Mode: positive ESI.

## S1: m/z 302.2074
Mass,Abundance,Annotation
100.0393,6.2,C4H6NO2+
102.0913,11.5,C5H12NO+
119.1179,10.1,C5H15N2O+
138.0913,3.0,
154.0862,4.4,C8H12NO2+
165.1022,4.0,C9H13N2O+
166.0862,11.3,C9H12NO2+
184.0968,96.1,C9H14NO3+
185.1001,4.6,
201.1233,100.0,C9H17N2O3+
202.1268,4.4,
284.1967,6.3,C14H26N3O3+ loss of H2O
302.2079,12.1,C14H28N3O4+ precursor
What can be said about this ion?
Tentative composition C14H28N3O4+. Confidence 0.51. It comes off at 36 s.

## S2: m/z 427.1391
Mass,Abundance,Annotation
118.0321,4.7,C4H8NOS+
134.0270,8.7,C4H8NO2S+
136.0618,100.0,C5H6N5+
137.0651,2.7,
144.0655,55.2,C6H10NO3+
160.0427,6.9,C6H10NO2S+
169.0318,6.5,C8H9O2S+
176.0376,5.3,C6H10NO3S+
178.0533,2.3,
186.0583,10.6,C8H12NO2S+
214.0532,2.4,
228.0689,2.8,
232.0638,5.9,C9H14NO4S+
256.0638,4.1,C11H14NO4S+
274.0742,3.2,
295.0899,2.1,
Annotation?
C16H23N6O6S+; most likely C16H22N6O6S as [M+H]+. No structure assigned. Likely class: 5'-deoxyribonucleosides. Confidence 0.94. It comes off at 36 s.
Possible structures for C16H22N6O6S [M+H]+ (probability): CC(=O)NC(CCSCC1OC(n2cnc3c(N)ncnc32)C(O)C1O)C(=O)O (in silico) 21%; something else 79%

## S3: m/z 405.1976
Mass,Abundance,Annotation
100.0757,86.6,C5H10NO+
116.0707,20.4,C5H10NO2+
117.1023,67.5,C5H13N2O+
133.0972,59.7,C5H13N2O2+
193.0608,18.8,C9H9N2O3+
227.1027,68.6,C10H15N2O4+
237.0871,52.0,
243.0976,16.4,C10H15N2O5+
272.1243,14.9,C11H18N3O5+
309.1558,27.9,C14H21N4O4+ loss of C2H8O4
312.1551,15.5,C14H22N3O5+ loss of C2H7NO3
327.1664,78.2,C14H23N4O5+ loss of C2H6O3
328.1501,14.0,C14H22N3O6+ loss of C2H7NO2
345.1770,100.0,C14H25N4O6+ loss of C2H4O2
359.1931,15.8,C15H27N4O6+ loss of CH2O2
369.1771,19.1,C16H25N4O6+ loss of 2 H2O
387.1877,94.9,C16H27N4O7+ loss of H2O
388.1900,10.8,
What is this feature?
C16H29N4O8+; most likely C16H28N4O8 as [M+H]+. No structure assigned. Likely class: Fatty Acyls. Confidence 0.99. It comes off at 37 s.
Possible structures for C16H28N4O8 [M+H]+ (probability): CC(=O)NCCCNC(=O)CC(O)(CC(=O)NCCCN(O)C(C)=O)C(=O)O 47%; something else 53%

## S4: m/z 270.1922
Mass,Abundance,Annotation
109.1011,0.9,
115.0753,0.9,
123.0804,1.5,
148.1120,5.0,C10H14N+
182.1652,1.7,
183.1491,4.3,C10H19N2O+ loss of C2H5N3O
210.1600,2.0,C11H20N3O+ loss of CH4N2O
211.1440,44.0,C11H19N2O2+ loss of CH5N3
212.1474,2.3,
225.1711,0.9,
229.0976,1.2,
253.1658,14.9,C12H21N4O2+ loss of NH3
270.1924,100.0,C12H24N5O2+ precursor
Best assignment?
C12H24N5O2+; most likely C12H23N5O2 as [M+H]+. No structure assigned. Likely class: Carboxylic acids and derivatives. Confidence 0.98. It comes off at 44 s.
Possible structures for C12H23N5O2 [M+H]+ (probability): cyclo(L-Leu-Arg), CC(C)CC1NC(=O)C(CCCNC(=N)N)NC1=O 43%; CCC(C)C1NC(=O)C(CCCNC(=N)N)NC1=O (in silico) 4%; something else 53%

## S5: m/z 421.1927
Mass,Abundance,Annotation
116.0706,37.2,C5H10NO2+
133.0971,100.0,C5H13N2O2+
193.0607,50.0,C9H9N2O3+
201.0869,22.1,C8H13N2O4+
211.0713,24.5,C9H11N2O4+
235.0713,11.8,
243.0975,66.5,C10H15N2O5+
246.1084,12.6,C9H16N3O5+
253.0818,11.1,
261.1080,12.9,C10H17N2O6+
325.1507,32.9,C14H21N4O5+ loss of C2H8O4
328.1502,14.3,C14H22N3O6+ loss of C2H7NO3
343.1611,74.9,C14H23N4O6+ loss of C2H6O3
361.1717,94.8,C14H25N4O7+ loss of C2H4O2
367.1606,12.0,
375.1875,16.5,
385.1716,26.2,
403.1822,71.9,C16H27N4O8+ loss of H2O
What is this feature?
Level 3: C16H28N4O9 | [M+H]+ | Schizokinen or isomer | C(C(=O)NCCCN(O)C(C)=O)C(O)(CC(=O)NCCCN(O)C(C)=O)C(=O)O. Compound class: Lipids and lipid-like molecules / Fatty Acyls. It comes off at 48 s.

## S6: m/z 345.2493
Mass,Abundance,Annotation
128.1070,8.5,C7H14NO+
161.1285,2.7,
168.1019,4.7,C9H14NO2+
185.1284,30.8,C9H17N2O2+
201.1232,7.5,C9H17N2O3+
227.1390,100.0,C11H19N2O3+
228.1426,5.3,
243.1339,4.3,C11H19N2O4+
345.2496,43.4,C16H33N4O4+ precursor
Which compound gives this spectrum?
C16H33N4O4+; most likely C16H32N4O4 as [M+H]+. No structure assigned. Confidence 0.97. It comes off at 54 s.
Possible structures for C16H32N4O4 [M+H]+ (probability): CC(=O)NCCCCCNC(=O)CCC(=O)N(O)CCCCCN (in silico) 19%; something else 81%

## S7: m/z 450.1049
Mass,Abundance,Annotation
159.0278,100.0,C5H4N4NaO+
160.0311,2.6,
166.0475,5.3,C6H9NNaO3+
198.0195,7.4,
296.0563,22.9,C11H15NNaO5S+
314.0668,22.7,C11H17NNaO6S+
450.1054,71.9,C16H21N5NaO7S+ precursor
What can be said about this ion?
C16H21N5NaO7S+; most likely C16H21N5O7S as [M+Na]+. No structure assigned. Likely class: 5'-deoxyribonucleosides. Confidence 0.99. It comes off at 61 s.
Possible structures for C16H21N5O7S [M+Na]+ (probability): CC(=O)NC(CCSCC1OC(n2cnc3c(O)ncnc32)C(O)C1O)C(=O)O (in silico) 10%; something else 90%

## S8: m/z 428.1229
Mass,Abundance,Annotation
118.0321,6.1,C4H8NOS+
134.0270,14.3,C4H8NO2S+
137.0457,5.0,C5H5N4O+
144.0655,100.0,C6H10NO3+
145.0687,3.5,
160.0426,8.4,C6H10NO2S+
169.0317,9.9,C8H9O2S+
176.0375,8.2,C6H10NO3S+
178.0532,2.8,
186.0582,15.8,C8H12NO2S+
214.0531,3.6,
228.0688,3.3,
232.0638,9.4,C9H14NO4S+
256.0637,4.8,C11H14NO4S+
274.0742,3.7,
Identity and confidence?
C16H22N5O7S+; most likely C16H21N5O7S as [M+H]+. No structure assigned. Likely class: 5'-deoxyribonucleosides. Confidence 0.95. It comes off at 63 s.
Possible structures for C16H21N5O7S [M+H]+ (probability): CC(=O)NC(CCSCC1OC(n2cnc3c(O)ncnc32)C(O)C1O)C(=O)O (in silico) 22%; something else 78%

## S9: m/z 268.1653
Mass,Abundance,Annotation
123.0804,3.3,
126.0912,2.5,
209.1284,100.0,C11H17N2O2+ loss of C2H5NO
210.1318,4.4,
226.1550,51.9,C11H20N3O2+ loss of C2H2O
227.1585,2.2,
250.1548,2.4,
268.1655,95.2,C13H22N3O3+ precursor
Identity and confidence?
C13H22N3O3+; most likely C13H21N3O3 as [M+H]+. No structure assigned. Likely class: Carboxylic acids and derivatives. Confidence 0.94. It comes off at 69 s.
Possible structures for C13H21N3O3 [M+H]+ (probability): CC(=O)NCCCCC1NC(=O)C2CCCN2C1=O (in silico) 21%; something else 79%

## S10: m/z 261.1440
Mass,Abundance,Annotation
100.0393,9.4,C4H6NO2+
102.0913,26.3,C5H12NO+
119.1179,4.9,C5H15N2O+
130.0500,3.1,
132.1019,15.4,C6H14NO2+
144.1019,21.9,C7H14NO2+
154.0863,7.8,C8H12NO2+
161.1285,7.7,C7H17N2O2+
165.1022,9.9,C9H13N2O+ loss of C2H8O4
169.0859,3.5,
201.1233,100.0,C9H17N2O3+ loss of C2H4O2
202.1268,6.5,
219.1339,23.2,C9H19N2O4+ loss of C2H2O
221.0397,4.7,
243.1340,52.0,C11H19N2O4+ loss of H2O
244.1181,3.4,
244.1373,3.6,
261.1444,9.4,C11H21N2O5+ precursor
What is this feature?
C11H21N2O5+; most likely C11H20N2O5 as [M+H]+. No structure assigned. Likely class: Fatty Acyls. Confidence 0.99. It comes off at 80 s.
Possible structures for C11H20N2O5 [M+H]+ (probability): CC(=O)N(O)CCCCCNC(=O)CCC(=O)O (in silico) 20%; something else 80%

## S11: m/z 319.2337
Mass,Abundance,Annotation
100.0392,8.4,C4H6NO2+
102.0914,13.3,C5H12NO+
119.1179,11.2,C5H15N2O+
123.0804,2.9,
138.0914,2.2,
154.0862,7.6,C8H12NO2+
165.1020,5.2,C9H13N2O+
200.0917,2.8,
201.1233,100.0,C9H17N2O3+
202.1268,6.0,
211.0864,2.2,
301.1183,2.8,
319.2340,38.4,C14H31N4O4+ precursor
What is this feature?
C14H31N4O4+; most likely C14H30N4O4 as [M+H]+. No structure assigned. Confidence 0.91. It comes off at 97 s.
Possible structures for C14H30N4O4 [M+H]+ (probability): NCCCCCN(O)C(=O)CCC(=O)NCCCCCNO (in silico) 15%; NCCCCCN(O)C(=O)CCC(=O)N(O)CCCCCN (in silico) 6%; something else 79%

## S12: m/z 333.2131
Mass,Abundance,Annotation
100.0392,5.4,C4H6NO2+
102.0913,24.7,C5H12NO+
112.0393,2.6,
119.1179,34.6,C5H15N2O+
201.1232,13.0,C9H17N2O3+
215.1026,100.0,C9H15N2O4+
216.1065,4.6,
333.2131,46.4,C14H29N4O5+ precursor
What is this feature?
C14H29N4O5+; most likely C14H28N4O5 as [M+H]+. No structure assigned. Confidence 0.96. It comes off at 101 s.
Possible structures for C14H28N4O5 [M+H]+ (probability): NCCCCCN(O)C(=O)CCC(=O)NCCCCC[N+](=O)[O-] (in silico) 18%; something else 82%

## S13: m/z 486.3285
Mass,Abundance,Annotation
129.1022,2.3,C6H13N2O+
167.1179,4.2,C9H15N2O+
168.1017,3.6,C9H14NO2+
185.1286,7.5,C9H17N2O2+
197.1285,2.3,C10H17N2O2+
200.0916,2.4,C9H14NO4+
245.0774,2.1,C9H13N2O6+
267.1339,7.9,C13H19N2O4+
285.1446,20.0,C13H21N2O5+
287.2441,16.0,C14H31N4O2+
302.2076,20.4,C14H28N3O4+
303.2110,1.7,
351.2390,4.1,C18H31N4O3+
369.2498,15.5,C18H33N4O4+
370.2534,2.2,
384.2127,5.4,C18H30N3O6+
468.3163,3.4,C23H42N5O5+ loss of H2O
486.3290,100.0,C23H44N5O6+ precursor
Annotation?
C23H44N5O6+; most likely C23H43N5O6 as [M+H]+. No structure assigned. Confidence 0.97. It comes off at 102 s.
Possible structures for C23H43N5O6 [M+H]+ (probability): CC(C)C(NC(=O)CCC(=O)NCCCCCNC(=O)CCC(=O)NCCCCCN)C(=O)O (in silico) 20%; something else 80%

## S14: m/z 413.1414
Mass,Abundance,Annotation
120.0655,20.4,C4H10NO3+
136.0618,59.2,C5H6N5+ protonated adenine
162.0411,73.7,C6H4N5O+
163.0443,2.0,
281.0993,100.0,C10H13N6O4+
282.1031,4.9,
Which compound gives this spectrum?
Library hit: N6-Threonylcarbamoyladenosine; C15H20N6O8; [M+H]+; CC(O)C(NC(=O)Nc1ncnc2c1ncn2C1OC(CO)C(O)C1O)C(=O)O. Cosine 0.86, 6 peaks. It comes off at 105 s.

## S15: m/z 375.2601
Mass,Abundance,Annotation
102.0913,7.0,C5H12NO+
119.1178,4.1,C5H15N2O+
154.0863,3.8,
158.1175,7.3,C8H16NO2+
165.1022,10.4,C9H13N2O+
183.1127,3.7,
201.1233,78.0,C9H17N2O3+
202.1269,3.8,
257.1495,100.0,C12H21N2O4+
258.1531,7.8,
375.2602,46.5,C17H35N4O5+ precursor
Best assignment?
C17H35N4O5+; most likely C17H34N4O5 as [M+H]+. No structure assigned. Confidence 0.95. It comes off at 110 s.
Possible structures for C17H34N4O5 [M+H]+ (probability): CCC(=O)N(O)CCCCCNC(=O)CCC(=O)N(O)CCCCCN (in silico) 19%; something else 81%

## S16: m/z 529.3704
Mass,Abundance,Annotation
145.1336,5.6,C7H17N2O+
167.1181,3.5,C9H15N2O+
168.1019,4.9,C9H14NO2+
185.1284,9.2,C9H17N2O2+
201.1234,3.1,C9H17N2O3+
227.1390,17.0,C11H19N2O3+
243.1340,5.0,C11H19N2O4+
267.1339,11.3,C13H19N2O4+
287.2442,13.5,C14H31N4O2+
303.2389,3.4,C14H31N4O3+
345.2496,21.9,C16H33N4O4+
351.2389,4.7,C18H31N4O3+
369.2497,16.4,C18H33N4O4+
385.2445,10.4,C18H33N4O5+
411.2603,27.0,C20H35N4O5+
412.2628,3.7,
427.2552,6.3,C20H35N4O6+
529.3707,100.0,C25H49N6O6+ precursor
Identity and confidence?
C25H49N6O6+; most likely C25H48N6O6 as [M+H]+. No structure assigned. Confidence 0.98. It comes off at 118 s.
Possible structures for C25H48N6O6 [M+H]+ (probability): CC(=O)NCCCCCNC(=O)CCC(=O)NCCCCCNC(=O)CCC(=O)N(O)CCCCCN (in silico) 5%; CC(=O)NCCCCCNC(=O)CCC(=O)N(O)CCCCCNC(=O)CCC(=O)NCCCCCN (in silico) 4%; CC(=O)NCCCCCNC(=O)CCC(=O)NCCCCCNC(=O)CCC(=O)NCCCCCNO 3%; something else 88%

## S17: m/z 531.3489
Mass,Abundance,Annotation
128.1070,5.8,C7H14NO+
171.1128,9.5,C8H15N2O2+
185.1284,13.3,C9H17N2O2+
187.1079,7.8,C8H15N2O3+
201.1233,31.1,C9H17N2O3+
227.1390,100.0,C11H19N2O3+
228.1425,8.4,
243.1339,26.4,C11H19N2O4+
267.1338,5.2,C13H19N2O4+
289.2233,62.6,C13H29N4O3+
290.2276,5.6,
305.2182,27.1,C13H29N4O4+
345.2498,7.4,C16H33N4O4+
361.2443,10.3,C16H33N4O5+
371.2290,5.3,C17H31N4O5+
385.2444,8.9,C18H33N4O5+
427.2557,10.8,C20H35N4O6+
531.3491,86.6,C24H47N6O7+ precursor
Which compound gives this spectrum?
C24H47N6O7+; most likely C24H46N6O7 as [M+H]+. No structure assigned. Likely class: Fatty Acyls. Confidence 0.98. It comes off at 122 s.
Possible structures for C24H46N6O7 [M+H]+ (probability): CC(=O)NCCCCCNC(=O)CCC(=O)N(O)CCCCCNC(=O)CCC(=O)N(O)CCCCN (in silico) 7%; CC(=O)N(O)CCCCCNC(=O)CCC(=O)N(O)CCCCCNC(=O)CCC(=O)NCCCCN (in silico) 5%; something else 88%

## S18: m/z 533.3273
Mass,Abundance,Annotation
102.0913,3.4,
119.1178,3.6,
155.0814,7.7,C7H11N2O2+
173.0920,14.6,C7H13N2O3+
201.1233,55.3,C9H17N2O3+
213.1234,5.6,C10H17N2O3+
219.1339,6.1,C9H19N2O4+
229.1183,3.7,
243.1340,67.4,C11H19N2O4+
244.1377,5.0,
273.1920,10.0,C12H25N4O3+
291.2026,100.0,C12H27N4O4+
292.2062,8.0,
361.2443,13.8,C16H33N4O5+
373.2078,6.1,C16H29N4O6+
392.1669,4.0,
515.3181,3.9,
533.3279,23.0,C23H45N6O8+ precursor
What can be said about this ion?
C23H45N6O8+; most likely C23H44N6O8 as [M+H]+. No structure assigned. Likely class: Fatty Acyls. Confidence 1.00. It comes off at 123 s.
Possible structures for C23H44N6O8 [M+H]+ (probability): CC(=O)N(O)CCCCCNC(=O)CCC(=O)N(O)CCCCCNC(=O)CCC(=O)N(O)CCCN (in silico) 10%; something else 90%

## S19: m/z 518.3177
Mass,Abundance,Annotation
100.0392,2.1,
100.0756,12.7,C5H10NO+
102.0912,2.7,
119.1178,3.0,
154.0861,5.3,C8H12NO2+
182.0811,9.9,C9H12NO3+
183.1126,2.2,
200.0915,100.0,C9H14NO4+
201.0950,5.5,
201.1231,34.1,C9H17N2O3+
283.1286,3.1,
301.1391,8.6,C13H21N2O6+
318.2021,6.2,C14H28N3O5+
319.2337,49.7,C14H31N4O4+
320.2372,4.6,
400.2076,11.0,C18H30N3O7+
401.2392,2.0,
518.3181,62.3,C23H44N5O8+ precursor
Annotation?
C23H44N5O8+; most likely C23H43N5O8 as [M+H]+. No structure assigned. Confidence 0.99. It comes off at 124 s.
Possible structures for C23H43N5O8 [M+H]+ (probability): NCCCCCN(O)C(=O)CCC(=O)NCCCCCN(O)C(=O)CCC(=O)NCCCCC(=O)O (in silico) 9%; CC(C)C(NC(=O)CCC(=O)N(O)CCCCCNC(=O)CCC(=O)N(O)CCCCCN)C(=O)O (in silico) 8%; something else 83%

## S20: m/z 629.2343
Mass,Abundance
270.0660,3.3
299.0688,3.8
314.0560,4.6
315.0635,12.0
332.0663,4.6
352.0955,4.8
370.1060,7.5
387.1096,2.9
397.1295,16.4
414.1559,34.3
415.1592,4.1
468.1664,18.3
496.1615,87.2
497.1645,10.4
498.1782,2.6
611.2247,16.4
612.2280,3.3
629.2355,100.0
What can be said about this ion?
No annotation. It comes off at 128 s.

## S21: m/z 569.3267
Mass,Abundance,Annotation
128.0818,4.3,C5H10N3O+
183.1104,9.4,C7H16N2NaO2+
201.1234,7.7,C9H17N2O3+
223.1052,2.5,
229.1549,3.9,
243.1339,15.9,C11H19N2O4+
283.1265,18.0,C11H20N2NaO5+
328.1976,2.7,
383.2267,30.2,C16H32N4NaO5+
384.2304,3.5,
423.2217,4.0,C18H32N4NaO6+
443.2505,2.7,
483.2428,100.0,C20H36N4NaO8+ loss of C4H10N2
484.2457,14.3,
569.3267,91.0,C24H46N6NaO8+ precursor
Which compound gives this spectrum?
C24H46N6NaO8+; most likely C24H46N6O8 as [M+Na]+. No structure assigned. Likely class: Fatty Acyls. Confidence 0.97. It comes off at 130 s.
Possible structures for C24H46N6O8 [M+Na]+ (probability): CC(=O)N(O)CCCCCNC(=O)CCC(=O)N(O)CCCCCNC(=O)CCC(=O)N(O)CCCCN 49%; CC(=O)N(O)CCCCN=C(O)CCC(=O)N(O)CCCCCN=C(O)CCC(=O)N(O)CCCCCN 6%; something else 45%

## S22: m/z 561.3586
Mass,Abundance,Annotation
102.0912,3.8,C5H12NO+
119.1178,2.5,C5H15N2O+
144.1018,4.0,C7H14NO2+
154.0862,2.8,C8H12NO2+
165.1022,5.2,C9H13N2O+
183.1127,5.7,C9H15N2O2+
201.1232,74.1,C9H17N2O3+
202.1267,3.4,
243.1338,100.0,C11H19N2O4+
244.1373,6.0,
319.2338,52.8,C14H31N4O4+
320.2372,4.2,
361.2443,7.9,C16H33N4O5+
401.2392,11.4,C18H33N4O6+
443.2498,11.3,C20H35N4O7+
561.3605,63.8,C25H49N6O8+ precursor
Identity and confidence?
[M+H]+, C25H48N6O8, CC(=O)N(O)CCCCCNC(=O)CCC(=O)N(O)CCCCCNC(=O)CCC(=O)N(O)CCCCCN, deferoxamine [level 2]. (Organic acids and derivatives / Carboxylic acids and derivatives). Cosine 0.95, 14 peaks. It comes off at 134 s.

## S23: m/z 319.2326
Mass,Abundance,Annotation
100.0392,6.9,C4H6NO2+
102.0913,12.6,C5H12NO+
119.1178,12.2,C5H15N2O+
138.0912,2.5,
154.0862,7.9,C8H12NO2+
165.1022,7.4,C9H13N2O+
201.1232,100.0,C9H17N2O3+
202.1267,4.3,
319.2338,41.4,C14H31N4O4+ precursor
What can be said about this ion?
Composition C14H31N4O4+; not identified further. May be an in-source fragment. Confidence 0.93. It comes off at 134 s.

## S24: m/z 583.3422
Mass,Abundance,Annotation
106.0627,1.2,
183.1103,5.7,C7H16N2NaO2+
223.1052,1.6,C9H16N2NaO3+
283.1264,10.4,C11H20N2NaO5+
323.2052,2.7,
383.2265,11.1,C16H32N4NaO5+
384.2301,1.1,
423.2217,2.9,C18H32N4NaO6+
465.2318,0.9,
483.2426,33.1,C20H36N4NaO8+
484.2456,4.0,
523.3214,1.7,C23H44N6NaO6+ loss of C2H4O2
583.3424,100.0,C25H48N6NaO8+ precursor
Identity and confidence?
deferoxamine, CC(=O)N(O)CCCCCNC(=O)CCC(=O)N(O)CCCCCNC(=O)CCC(=O)N(O)CCCCCN or a close isomer (C25H48N6O8, [M+Na]+). Likely class: Fatty Acyls. Confidence 1.00. It comes off at 135 s.
Possible structures for C25H48N6O8 [M+Na]+ (probability): deferoxamine, CC(=O)N(O)CCCCCNC(=O)CCC(=O)N(O)CCCCCNC(=O)CCC(=O)N(O)CCCCCN 36%; CCCC(CNC(=O)CCC(=O)N(O)CCCCCN)N(O)C(=O)CCC(=O)NCCCCCN(O)C(C)=O 10%; CCC(=O)N(C(=O)N(O)CCCCCN)C(CC)CCN(O)C(=O)CCC(=O)NCCCCCN(O)C(C)=O 9%; CC(=O)ONCCCCCNC(=O)CCC(=O)N(O)CCCCCNC(=O)CCC(=O)N(O)CCCCCN 8%; something else 37%

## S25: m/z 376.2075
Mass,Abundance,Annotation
100.0393,2.4,
102.0913,9.3,C5H12NO+
144.1019,13.9,C7H14NO2+
154.0862,3.3,
165.1023,5.9,C9H13N2O+
201.1233,86.6,C9H17N2O3+
202.1268,4.6,
216.0871,4.1,C9H14NO5+
243.1340,100.0,C11H19N2O4+
244.1374,8.1,
Annotation?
C16H30N3O7+; most likely C16H29N3O7 as [M+H]+. No structure assigned. Confidence 0.95. It comes off at 141 s.
Possible structures for C16H29N3O7 [M+H]+ (probability): CC(=O)N(O)CCCCCNC(=O)CCC(=O)N(O)CCCCC(=O)O (in silico) 22%; something else 78%

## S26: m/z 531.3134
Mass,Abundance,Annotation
100.0392,3.2,C4H6NO2+
102.0913,8.0,C5H12NO+
119.1179,7.7,C5H15N2O+
144.1019,7.8,C7H14NO2+
154.0862,3.6,C8H12NO2+
165.1022,5.9,C9H13N2O+
171.0764,7.4,C7H11N2O3+
183.1127,2.4,C9H15N2O2+
201.1232,84.0,C9H17N2O3+
202.1267,3.8,
243.1339,89.7,C11H19N2O4+
244.1375,5.1,
256.1653,4.9,
283.1287,3.5,C13H19N2O5+
289.1869,100.0,C12H25N4O4+
290.1903,6.3,
361.2443,4.7,C16H33N4O5+
Which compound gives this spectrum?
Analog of deferoxamine (CC(=O)N(O)CCCCCNC(=O)CCC(=O)N(O)CCCCCNC(=O)CCC(=O)N(O)CCCCCN); mass difference -30.0470, -C2H6. Formula C23H42N6O8, [M+H]+. The formula is firmer than the structure. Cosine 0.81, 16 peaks. It comes off at 148 s.

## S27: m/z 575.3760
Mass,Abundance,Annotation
100.0392,2.9,C4H6NO2+
102.0913,4.0,C5H12NO+
119.1179,3.3,C5H15N2O+
154.0862,4.0,C8H12NO2+
158.1176,3.7,C8H16NO2+
165.1022,9.0,C9H13N2O+
183.1128,8.8,C9H15N2O2+
201.1232,93.8,C9H17N2O3+
202.1269,3.9,
257.1495,100.0,C12H21N2O4+
258.1531,6.7,
283.1289,3.1,C13H19N2O5+
319.2339,63.6,C14H31N4O4+
320.2374,5.4,
375.2601,10.3,C17H35N4O5+
401.2394,17.4,C18H33N4O6+
457.2655,13.9,C21H37N4O7+
575.3765,78.0,C26H51N6O8+ precursor
Which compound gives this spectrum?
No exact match. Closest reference: deferoxamine, CC(=O)N(O)CCCCCNC(=O)CCC(=O)N(O)CCCCCNC(=O)CCC(=O)N(O)CCCCCN ([M+H]+ 561.3606), shifted by +14.0157 (+CH2). So [M+H]+ of C26H50N6O8. Most simply one more CH2 (methylated form or homolog), position undetermined. The scaffold is a hypothesis. It comes off at 149 s.

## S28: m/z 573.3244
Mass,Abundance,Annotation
140.0704,4.8,C7H10NO2+
152.0706,4.0,C8H10NO2+
154.0863,6.8,C8H12NO2+
166.0863,3.6,C9H12NO2+
169.0973,8.9,C8H13N2O2+
173.0922,9.0,
183.1129,3.9,C9H15N2O2+
187.1077,100.0,C8H15N2O3+
188.1114,5.1,
201.1233,38.8,C9H17N2O3+
269.1135,9.1,
283.1283,5.9,C13H19N2O5+
287.1236,4.4,C12H19N2O6+
301.1392,3.5,C13H21N2O6+
373.2083,22.4,C16H29N4O6+
387.2240,46.6,C17H31N4O6+
388.2276,4.4,
573.3244,30.4,C25H45N6O9+ precursor
What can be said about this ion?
[M+H]+ of 1,11,21-trihydroxy-1,6,11,16,21,26-hexazacyclohentriacontane-2,5,12,15,22,25-hexone (C25H44N6O9); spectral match. C1CCN(O)C(=O)CCC(=O)NCCCCCN(O)C(=O)CCC(=O)NCCCCN(O)C(=O)CCC(=O)NC1. It comes off at 150 s.

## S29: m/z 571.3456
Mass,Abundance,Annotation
154.0863,18.2,C8H12NO2+
168.1020,10.6,C9H14NO2+
171.1129,10.8,C8H15N2O2+
172.0967,6.7,C8H14NO3+
183.1128,12.7,C9H15N2O2+
185.1285,6.9,C9H17N2O2+
187.1077,21.1,C8H15N2O3+
201.1234,33.6,C9H17N2O3+
253.1183,26.5,C12H17N2O4+
267.1339,20.2,C13H19N2O4+
271.1288,10.6,C12H19N2O5+
285.1445,7.1,C13H21N2O5+
353.2187,6.6,C17H29N4O4+
371.2291,100.0,C17H31N4O5+
372.2323,12.7,
385.2448,14.6,C18H33N4O5+
553.3348,6.7,C26H45N6O7+ loss of H2O
571.3456,91.9,C26H47N6O8+ precursor
Annotation?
C26H47N6O8+; most likely C26H46N6O8 as [M+H]+. No structure assigned. Likely class: Macrolactams. Confidence 0.99. It comes off at 153 s.

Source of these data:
Species: Streptomyces sp.
MS platform: Q Exactive
Time: 14 days
Method: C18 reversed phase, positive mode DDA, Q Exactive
Medium: ISP-2 agar
Material: culture extract
Extract: methanol
Project: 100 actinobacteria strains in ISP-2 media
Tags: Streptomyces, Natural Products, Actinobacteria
